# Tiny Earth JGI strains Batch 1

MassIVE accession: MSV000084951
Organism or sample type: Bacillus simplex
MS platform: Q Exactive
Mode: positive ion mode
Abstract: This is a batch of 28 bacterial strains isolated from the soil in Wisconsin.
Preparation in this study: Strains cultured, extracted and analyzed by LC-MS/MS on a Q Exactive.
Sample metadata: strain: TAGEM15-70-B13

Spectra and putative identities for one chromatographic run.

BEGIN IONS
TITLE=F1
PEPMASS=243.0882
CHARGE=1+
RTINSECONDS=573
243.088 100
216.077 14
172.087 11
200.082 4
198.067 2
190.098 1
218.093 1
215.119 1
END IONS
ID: [M+H]+ of lumichrome (C12H10N4O2); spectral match. Cc1cc2nc3[nH]c(=O)[nH]c(=O)c3nc2cc1C. Class: Organoheterocyclic compounds / Pteridines and derivatives.
Peaks: 172.087 = C10H10N3+ (C2HNO2 lost); 198.067 = C11H8N3O+ (CH3NO lost); 200.082 = C11H10N3O+ (HNCO lost); 216.077 = C11H10N3O2+ (HCN lost); 243.088 = C12H11N4O2+ (precursor)

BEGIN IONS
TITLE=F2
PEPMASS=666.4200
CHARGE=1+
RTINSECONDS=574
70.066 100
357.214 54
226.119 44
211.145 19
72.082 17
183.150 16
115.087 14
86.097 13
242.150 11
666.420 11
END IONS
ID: Ion C32H56N7O8+, likely [M+H]+ of C32H55N7O8; structure open. Confidence 0.98.
Peaks: 70.066 = C4H8N+; 72.082 = C4H10N+; 86.097 = C5H12N+; 115.087 = C5H11N2O+; 183.150 = C10H19N2O+; 211.145 = C11H19N2O2+; 226.119 = C10H16N3O3+; 242.150 = C11H20N3O3+; 357.214 = C16H29N4O5+; 666.420 = C32H56N7O8+ (precursor)

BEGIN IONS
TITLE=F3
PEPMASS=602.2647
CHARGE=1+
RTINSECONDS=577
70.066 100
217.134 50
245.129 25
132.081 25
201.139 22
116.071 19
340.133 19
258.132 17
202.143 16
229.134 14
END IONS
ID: Ion C29H40N5O7S+, likely [M+H]+ of C29H39N5O7S; structure open. Likely class: Polypeptides. Confidence 0.92.
Peaks: 70.066 = C4H8N+; 116.071 = C5H10NO2+; 132.081 = C9H10N+; 201.139 = C13H17N2+; 217.134 = C13H17N2O+; 229.134 = C14H17N2O+; 245.129 = C14H17N2O2+; 258.132 = C16H20NS+; 340.133 = C15H22N3O4S+
Possible structures for C29H39N5O7S [M+H]+ (probability): CSCCC(NC(=O)C1CCC(=O)N1)C(=O)N1CCCC1C(=O)NC(Cc1ccccc1)C(=O)N1CCCC1C(=O)O (in silico) (21%); not listed (79%)

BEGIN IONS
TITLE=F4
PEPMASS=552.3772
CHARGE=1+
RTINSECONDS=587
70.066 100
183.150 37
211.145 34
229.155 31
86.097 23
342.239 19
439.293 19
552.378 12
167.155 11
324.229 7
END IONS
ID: Ion C28H50N5O6+, likely [M+H]+ of C28H49N5O6; structure open. Confidence 0.90.
Peaks: 70.066 = C4H8N+; 86.097 = C5H12N+; 167.155 = C10H19N2+; 183.150 = C10H19N2O+; 211.145 = C11H19N2O2+; 229.155 = C11H21N2O3+; 324.229 = C17H30N3O3+; 342.239 = C17H32N3O4+; 439.293 = C22H39N4O5+ (C6H11NO lost); 552.378 = C28H50N5O6+ (precursor)
Possible structures for C28H49N5O6 [M+H]+ (probability): CC(C)CC(N)C(=O)N1CCCC1C(=O)NC(CC(C)C)C(=O)N1CCCC1C(=O)NC(CC(C)C)C(=O)O (23%); CCC(C)C(N)C(=O)N1CCCC1C(=O)NC(C(=O)N1CCCC1C(=O)NC(C(=O)O)C(C)CC)C(C)CC (in silico) (8%); not listed (69%)

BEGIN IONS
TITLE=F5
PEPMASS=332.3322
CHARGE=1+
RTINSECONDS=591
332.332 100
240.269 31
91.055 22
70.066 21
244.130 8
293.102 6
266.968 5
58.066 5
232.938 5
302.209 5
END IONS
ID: Composition C23H42N+; not identified further. Likely class: Benzene and substituted derivatives. Confidence 1.00.
Peaks: 58.066 = C3H8N+; 70.066 = C4H8N+; 91.055 = C7H7+; 240.269 = C16H34N+ (C7H8 lost); 332.332 = C23H42N+ (precursor)
